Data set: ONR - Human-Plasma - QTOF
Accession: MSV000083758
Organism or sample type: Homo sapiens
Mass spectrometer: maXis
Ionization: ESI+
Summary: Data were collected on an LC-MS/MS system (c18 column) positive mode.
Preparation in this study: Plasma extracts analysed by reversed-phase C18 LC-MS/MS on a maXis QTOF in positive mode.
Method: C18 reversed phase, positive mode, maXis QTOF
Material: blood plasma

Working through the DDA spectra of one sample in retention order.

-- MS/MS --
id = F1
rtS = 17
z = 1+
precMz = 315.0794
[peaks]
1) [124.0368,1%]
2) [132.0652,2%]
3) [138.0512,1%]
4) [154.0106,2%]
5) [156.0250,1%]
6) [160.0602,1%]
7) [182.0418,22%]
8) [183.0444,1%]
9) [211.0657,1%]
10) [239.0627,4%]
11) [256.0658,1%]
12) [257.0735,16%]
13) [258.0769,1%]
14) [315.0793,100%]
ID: Putatively EDTA (C10H16N2O8, [M+Na]+): O=C(O)CN(CCN(CC(=O)O)CC(=O)O)CC(=O)O.
Assigned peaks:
  315.0793 precursor
  257.0735 C8H14N2NaO6+ (C2H2O2 lost)
  239.0627 C8H12N2NaO5+ (C2H4O3 lost)
  182.0418 C6H9NNaO4+ (C4H7NO4 lost)
  154.0106 C4H5NNaO4+ (C6H11NO4 lost)
  138.0512 C5H9NNaO2+ (C5H7NO6 lost)

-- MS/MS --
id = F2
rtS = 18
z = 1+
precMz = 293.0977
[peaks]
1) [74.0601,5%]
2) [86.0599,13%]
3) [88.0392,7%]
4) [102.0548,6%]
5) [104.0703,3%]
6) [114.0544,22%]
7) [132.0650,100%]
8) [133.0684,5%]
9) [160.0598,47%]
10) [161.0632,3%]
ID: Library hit: EDTA; C10H16N2O8; [M+H]+; O=C(O)CN(CCN(CC(=O)O)CC(=O)O)CC(=O)O. A positional isomer or stereoisomer could give the same spectrum.
Assigned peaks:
  160.0598 C6H10NO4+ from *CCN(CC(=O)O)CC(=O)O
  132.0650 C5H10NO3+ (C5H7NO5 lost)
  114.0544 C5H8NO2+ (C5H9NO6 lost)
  104.0703 C4H10NO2+ (C6H7NO6 lost)
  102.0548 C4H8NO2+ (C6H9NO6 lost)
  88.0392 C3H6NO2+
  86.0599 C4H8NO+
  74.0601 C3H8NO+

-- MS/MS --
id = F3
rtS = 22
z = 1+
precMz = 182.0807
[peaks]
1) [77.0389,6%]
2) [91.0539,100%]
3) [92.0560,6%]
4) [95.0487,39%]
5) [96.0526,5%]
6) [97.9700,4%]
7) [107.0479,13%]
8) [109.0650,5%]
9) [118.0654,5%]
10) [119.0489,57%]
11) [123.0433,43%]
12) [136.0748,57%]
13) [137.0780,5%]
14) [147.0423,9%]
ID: [M+H]+ of Tyrosine (C9H11NO3); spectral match. NC(Cc1ccc(O)cc1)C(=O)O. Compound class: Carboxylic acids and derivatives.
Assigned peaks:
  136.0748 C8H10NO+ tyrosine immonium
  123.0433 C7H7O2+ (C2H5NO lost)
  119.0489 C8H7O+ (CH5NO2 lost)
  109.0650 C7H9O+ from *Cc1ccc(O)cc1
  107.0479 C7H7O+ hydroxybenzyl
  95.0487 C6H7O+ from *c1ccc(O)cc1
  91.0539 C7H7+ benzyl/tropylium
  77.0389 C6H5+ phenyl

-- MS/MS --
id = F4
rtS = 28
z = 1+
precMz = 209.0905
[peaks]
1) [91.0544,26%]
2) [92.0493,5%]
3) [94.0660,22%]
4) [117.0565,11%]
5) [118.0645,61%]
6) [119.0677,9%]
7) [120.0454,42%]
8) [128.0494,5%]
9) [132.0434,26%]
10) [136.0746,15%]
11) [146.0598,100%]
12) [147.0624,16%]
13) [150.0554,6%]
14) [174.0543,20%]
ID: [M+H]+ of Kynurenine (C10H12N2O3); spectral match. c1ccc(C(=O)CC(N)C(=O)O)c(N)c1 A positional isomer or stereoisomer could give the same spectrum.
Assigned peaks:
  174.0543 C10H8NO2+ (H2O + NH3 lost)
  146.0598 C9H8NO+ (CH5NO2 lost)
  136.0746 C8H10NO+ from *CC(=O)c1ccccc1N
  132.0434 C8H6NO+ (C2H7NO2 lost)
  128.0494 C9H6N+ (CH7NO3 lost)
  118.0645 C8H8N+ (C2H5NO3 lost)
  117.0565 C8H7N+•
  92.0493 C6H6N+ from *c1ccccc1N
  91.0544 C7H7+ (C3H6N2O3 lost)

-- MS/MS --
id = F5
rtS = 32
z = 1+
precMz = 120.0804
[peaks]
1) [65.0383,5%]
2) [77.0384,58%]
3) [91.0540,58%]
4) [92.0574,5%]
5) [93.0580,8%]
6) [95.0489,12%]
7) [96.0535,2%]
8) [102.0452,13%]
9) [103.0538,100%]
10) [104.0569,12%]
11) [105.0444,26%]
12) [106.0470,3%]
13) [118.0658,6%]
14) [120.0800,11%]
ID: Composition C8H10N+; not identified further. (p = 1.00).
Assigned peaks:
  120.0800 precursor
  103.0538 C8H7+ (NH3 lost)
  102.0452 C8H6+•
  91.0540 C7H7+ (CH3N lost)
  77.0384 C6H5+ (C2H5N lost)
  65.0383 C5H5+ (C3H5N lost)

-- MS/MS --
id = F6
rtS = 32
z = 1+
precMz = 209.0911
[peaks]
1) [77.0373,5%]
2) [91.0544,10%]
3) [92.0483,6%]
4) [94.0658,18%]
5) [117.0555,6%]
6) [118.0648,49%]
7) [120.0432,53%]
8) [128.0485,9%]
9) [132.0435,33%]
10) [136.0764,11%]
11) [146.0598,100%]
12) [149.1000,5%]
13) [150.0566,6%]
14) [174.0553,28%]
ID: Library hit: Kynurenine; C10H12N2O3; [M+H]+; Nc1ccccc1C(=O)CC(N)C(=O)O. (Organooxygen compounds).
Assigned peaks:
  174.0553 C10H8NO2+ (H2O + NH3 lost)
  146.0598 C9H8NO+ (CH5NO2 lost)
  132.0435 C8H6NO+ (C2H7NO2 lost)
  128.0485 C9H6N+ (CH7NO3 lost)
  120.0432 C7H6NO+ from *C(=O)c1ccccc1N
  118.0648 C8H8N+ (C2H5NO3 lost)
  94.0658 C6H8N+ from *c1ccccc1N
  92.0483 C6H6N+ from *c1ccccc1N
  91.0544 C7H7+ (C3H6N2O3 lost)
  77.0373 C6H5+ phenyl

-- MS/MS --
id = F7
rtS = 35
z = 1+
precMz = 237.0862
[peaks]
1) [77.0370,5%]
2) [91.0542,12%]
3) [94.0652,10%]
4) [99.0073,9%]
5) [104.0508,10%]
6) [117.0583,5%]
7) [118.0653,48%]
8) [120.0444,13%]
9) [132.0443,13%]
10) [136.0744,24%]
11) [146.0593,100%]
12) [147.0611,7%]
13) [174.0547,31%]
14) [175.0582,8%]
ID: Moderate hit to Formylkynurenine, NC(CC(=O)c1ccccc1NC=O)C(=O)O; C11H12N2O4 as [M+H]+. The formula is firmer than the structure. Belongs to Organic oxygen compounds > Organooxygen compounds.
Assigned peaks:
  174.0547 C10H8NO2+ (CH5NO2 lost)
  146.0593 C9H8NO+ (C2H5NO3 lost)
  136.0744 C8H10NO+ (C3H3NO3 lost)
  132.0443 C8H6NO+ (C3H7NO3 lost)
  120.0444 C7H6NO+ (C4H7NO3 lost)
  118.0653 C8H8N+ (C3H5NO4 lost)
  99.0073 C4H3O3+ (C7H10N2O lost)
  94.0652 C6H8N+ (C5H5NO4 lost)
  91.0542 C7H7+ (C4H6N2O4 lost)

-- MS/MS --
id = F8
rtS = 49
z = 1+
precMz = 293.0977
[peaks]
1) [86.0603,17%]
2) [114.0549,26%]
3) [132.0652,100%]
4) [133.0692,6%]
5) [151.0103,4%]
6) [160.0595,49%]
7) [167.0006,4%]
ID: [M+H]+ of C10H16N2O8: EDTA, O=C(O)CN(CCN(CC(=O)O)CC(=O)O)CC(=O)O, or an isomer much like it. (p = 0.94).
Ranked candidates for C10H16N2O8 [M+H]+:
  EDTA, O=C(O)CN(CCN(CC(=O)O)CC(=O)O)CC(=O)O: 45%
  other: 55%
Assigned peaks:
  160.0595 C6H10NO4+ (C4H7NO4 lost)
  132.0652 C5H10NO3+ (C5H7NO5 lost)
  114.0549 C5H8NO2+ (C5H9NO6 lost)
  86.0603 C4H8NO+

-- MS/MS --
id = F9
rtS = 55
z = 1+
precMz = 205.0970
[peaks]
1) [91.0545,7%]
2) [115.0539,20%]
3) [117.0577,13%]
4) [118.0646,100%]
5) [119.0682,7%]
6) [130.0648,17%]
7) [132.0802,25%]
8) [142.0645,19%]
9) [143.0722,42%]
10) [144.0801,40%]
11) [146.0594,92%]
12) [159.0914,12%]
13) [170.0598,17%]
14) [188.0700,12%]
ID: [M+H]+, C11H12N2O2, NC(Cc1c[nH]c2ccccc12)C(=O)O, Tryptophan [level 2] Regioisomers cannot be ruled out by MS2. (Organoheterocyclic compounds / Indoles and derivatives).
Assigned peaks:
  188.0700 C11H10NO2+ (NH3 lost)
  170.0598 C11H8NO+ (H2O + NH3 lost)
  159.0914 C10H11N2+ tryptophan immonium
  146.0594 C9H8NO+ (C2H5NO lost)
  144.0801 C10H10N+ (CH3NO2 lost)
  143.0722 C10H9N+•
  142.0645 C10H8N+ (CH5NO2 lost)
  132.0802 C9H10N+ from *Cc1c[nH]c2ccccc12
  130.0648 C9H8N+ indolylmethyl (quinolinium)
  118.0646 C8H8N+ from *c1c[nH]c2ccccc12
  117.0577 C8H7N+•
  115.0539 C9H7+ (C2H6N2O2 lost)
  91.0545 C7H7+ (C4H6N2O2 lost)

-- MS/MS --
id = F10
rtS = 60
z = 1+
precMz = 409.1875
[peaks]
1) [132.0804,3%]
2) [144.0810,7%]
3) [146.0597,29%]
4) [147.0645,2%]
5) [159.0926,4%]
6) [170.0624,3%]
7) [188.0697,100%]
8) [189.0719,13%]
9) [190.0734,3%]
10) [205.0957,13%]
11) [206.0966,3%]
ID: Composition C22H25N4O4+; not identified further. Likely class: Indoles and derivatives. (p = 0.99).
Ranked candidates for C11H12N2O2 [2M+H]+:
  Tryptophan, NC(Cc1c[nH]c2ccccc12)C(=O)O: 30%
  other: 70%
Assigned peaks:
  205.0957 C11H13N2O2+
  188.0697 C11H10NO2+
  146.0597 C9H8NO+
  144.0810 C10H10N+

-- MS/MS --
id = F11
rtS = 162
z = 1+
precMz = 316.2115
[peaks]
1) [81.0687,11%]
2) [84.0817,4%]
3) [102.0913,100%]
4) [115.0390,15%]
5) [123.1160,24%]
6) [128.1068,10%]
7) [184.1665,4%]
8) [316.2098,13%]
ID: Ion C16H30NO5+, likely [M+H]+ of C16H29NO5; structure open. Likely class: Fatty Acyls. (p = 0.91).
Ranked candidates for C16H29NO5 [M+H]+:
  COC(=O)CCC(=O)OCCN1C(C)(C)CC(O)CC1(C)C: 11%
  CC1(C)CC(OC(=O)CCCC(=O)O)CC(C)(C)N1CCO (in silico): 3%
  COC(=O)CCC(=O)OC1CC(C)(C)N(CCO)C(C)(C)C1 (in silico): 3%
  other: 83%
Assigned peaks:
  316.2098 precursor
  128.1068 C7H14NO+ (C9H16O4 lost)
  123.1160 C9H15+ (C7H15NO5 lost)
  115.0390 C5H7O3+
  102.0913 C5H12NO+
  81.0687 C6H9+

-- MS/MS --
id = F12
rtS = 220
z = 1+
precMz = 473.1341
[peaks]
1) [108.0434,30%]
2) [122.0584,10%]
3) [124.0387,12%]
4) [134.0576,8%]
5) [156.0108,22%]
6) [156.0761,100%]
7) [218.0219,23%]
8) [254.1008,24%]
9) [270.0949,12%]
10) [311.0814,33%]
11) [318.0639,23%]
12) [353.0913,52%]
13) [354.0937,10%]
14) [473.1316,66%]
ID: Ion C18H25N4O9S+, likely [M+H]+ of C18H24N4O9S; structure open. Likely class: Benzene and substituted derivatives. (p = 1.00).
Ranked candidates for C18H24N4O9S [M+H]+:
  COc1cc(NS(=O)(=O)c2ccc(NC3OC(CO)C(O)C(O)C3O)cc2)nc(OC)n1 (in silico): 18%
  other: 82%
Assigned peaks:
  473.1316 precursor
  353.0913 C14H17N4O5S+ (C4H8O4 lost)
  318.0639 C12H16NO7S+ (C6H9N3O2 lost)
  254.1008 C12H16NO5+
  156.0761 C6H10N3O2+
  156.0108 C6H6NO2S+
  124.0387 C6H6NO2+
  108.0434 C6H6NO+

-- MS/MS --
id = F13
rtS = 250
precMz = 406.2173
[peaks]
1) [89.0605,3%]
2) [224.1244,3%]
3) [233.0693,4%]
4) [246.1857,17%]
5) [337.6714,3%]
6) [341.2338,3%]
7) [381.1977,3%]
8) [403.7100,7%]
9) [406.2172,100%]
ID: No confident match or formula.

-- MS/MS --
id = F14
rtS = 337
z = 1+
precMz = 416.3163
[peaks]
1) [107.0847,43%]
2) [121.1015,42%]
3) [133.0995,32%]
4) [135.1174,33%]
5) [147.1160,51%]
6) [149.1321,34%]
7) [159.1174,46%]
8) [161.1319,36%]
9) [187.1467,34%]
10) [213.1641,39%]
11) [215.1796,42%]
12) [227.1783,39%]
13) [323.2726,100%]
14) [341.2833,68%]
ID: Composition C26H42NO3+; not identified further. Likely class: Steroids and steroid derivatives. (p = 1.00).
Assigned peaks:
  341.2833 C24H37O+ (C2H5NO2 lost)
  323.2726 C24H35+ (C2H7NO3 lost)
  227.1783 C17H23+ (C9H19NO3 lost)
  215.1796 C16H23+
  213.1641 C16H21+
  187.1467 C14H19+
  161.1319 C12H17+
  149.1321 C11H17+
  147.1160 C11H15+
  121.1015 C9H13+
  107.0847 C8H11+

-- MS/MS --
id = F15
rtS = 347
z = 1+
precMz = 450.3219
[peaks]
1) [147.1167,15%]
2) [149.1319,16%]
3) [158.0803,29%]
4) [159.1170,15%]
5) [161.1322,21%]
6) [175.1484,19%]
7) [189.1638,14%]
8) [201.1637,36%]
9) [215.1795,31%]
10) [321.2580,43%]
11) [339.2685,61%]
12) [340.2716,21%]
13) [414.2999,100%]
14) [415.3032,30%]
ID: [M+H]+ of Glycoursodeoxycholic acid (C26H43NO5); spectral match. O=C(O)CNC(=O)CCC(C)C1CCC2C3C(O)CC4CC(O)CCC4(C)C3CCC12C Could also be glycodeoxycholic acid (CC(CCC(=O)NCC(=O)O)C1CCC2C3CCC4CC(O)CCC4(C)C3CC(O)C12C).
Assigned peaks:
  414.2999 C26H40NO3+ (2 H2O lost)
  339.2685 C24H35O+ (C2H9NO4 lost)
  321.2580 C24H33+ (C2H11NO5 lost)
  215.1795 C16H23+
  201.1637 C15H21+
  189.1638 C14H21+
  175.1484 C13H19+
  161.1322 C12H17+
  159.1170 C12H15+
  158.0803 C7H12NO3+
  149.1319 C11H17+
  147.1167 C11H15+

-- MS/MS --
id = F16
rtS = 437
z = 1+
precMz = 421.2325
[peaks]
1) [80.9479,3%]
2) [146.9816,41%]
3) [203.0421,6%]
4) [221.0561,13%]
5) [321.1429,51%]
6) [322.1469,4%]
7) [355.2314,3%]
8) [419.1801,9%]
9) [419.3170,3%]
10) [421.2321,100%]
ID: Ion C18H39NaO7P+, likely [M+Na]+ of C18H39O7P; structure open. Likely class: Organic phosphoric acids and derivatives. (p = 0.98).
Ranked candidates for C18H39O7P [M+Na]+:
  Tri(butoxyethyl)phosphate, CCCCOCCOP(=O)(OCCOCCCC)OCCOCCCC: 17%
  other: 83%
Assigned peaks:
  421.2321 precursor
  321.1429 C12H27NaO6P+ (C6H12O lost)
  146.9816 C2H5NaO4P+

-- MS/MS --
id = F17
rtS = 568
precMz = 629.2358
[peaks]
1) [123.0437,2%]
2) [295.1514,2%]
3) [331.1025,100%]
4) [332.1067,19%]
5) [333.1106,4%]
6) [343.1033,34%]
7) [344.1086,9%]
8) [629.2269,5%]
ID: No annotation.

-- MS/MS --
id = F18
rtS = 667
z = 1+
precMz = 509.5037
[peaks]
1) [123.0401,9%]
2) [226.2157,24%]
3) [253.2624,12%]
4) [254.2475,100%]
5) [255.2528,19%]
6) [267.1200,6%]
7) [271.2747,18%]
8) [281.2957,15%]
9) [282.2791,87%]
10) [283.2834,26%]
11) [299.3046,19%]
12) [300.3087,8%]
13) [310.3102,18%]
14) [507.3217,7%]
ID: Ion C32H65N2O2+, likely [M+H]+ of C32H64N2O2; structure open. (p = 0.94).
Ranked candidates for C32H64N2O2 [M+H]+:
  N-[2-(tetradecanoylamino)ethyl]hexadecanamide, CCCCCCCCCCCCCCCC(=O)NCCNC(=O)CCCCCCCCCCCCC: 50%
  other: 50%
Assigned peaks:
  310.3102 C20H40NO+ (C12H25NO lost)
  299.3046 C18H39N2O+
  282.2791 C18H36NO+
  281.2957 C18H37N2+
  271.2747 C16H35N2O+
  254.2475 C16H32NO+
  253.2624 C16H33N2+
  226.2157 C14H28NO+

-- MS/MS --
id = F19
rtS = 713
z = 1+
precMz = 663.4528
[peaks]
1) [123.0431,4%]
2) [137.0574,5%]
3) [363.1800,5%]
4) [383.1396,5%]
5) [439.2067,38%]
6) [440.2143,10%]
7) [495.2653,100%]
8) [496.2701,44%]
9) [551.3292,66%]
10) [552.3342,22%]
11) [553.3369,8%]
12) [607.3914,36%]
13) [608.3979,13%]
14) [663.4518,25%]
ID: C42H63O4P, seen as [M+H]+. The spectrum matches Tris(2,4-di-tert-butylphenyl)phosphate, CC(C)(C)c1ccc(OP(=O)(Oc2ccc(C(C)(C)C)cc2C(C)(C)C)Oc2ccc(C(C)(C)C)cc2C(C)(C)C)c(C(C)(C)C)c1 (MSI level 2).
Assigned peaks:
  663.4518 precursor
  608.3979 C38H57O4P+•
  607.3914 C38H56O4P+ (C4H8 lost)
  551.3292 C34H48O4P+ (C8H16 lost)
  495.2653 C30H40O4P+ (C12H24 lost)
  383.1396 C22H24O4P+

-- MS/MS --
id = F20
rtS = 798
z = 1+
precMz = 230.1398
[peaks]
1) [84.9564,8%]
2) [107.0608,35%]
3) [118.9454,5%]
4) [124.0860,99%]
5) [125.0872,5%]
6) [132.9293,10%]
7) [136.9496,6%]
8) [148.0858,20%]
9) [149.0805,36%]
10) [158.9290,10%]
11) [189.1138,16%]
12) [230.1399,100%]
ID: Composition C12H16N5+; not identified further. (p = 1.00).
Assigned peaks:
  230.1399 precursor
  189.1138 C10H13N4+ (C2H3N lost)
  148.0858 C8H10N3+ (C4H6N2 lost)
  124.0860 C6H10N3+ (C6H6N2 lost)
  107.0608 C6H7N2+ (C6H9N3 lost)
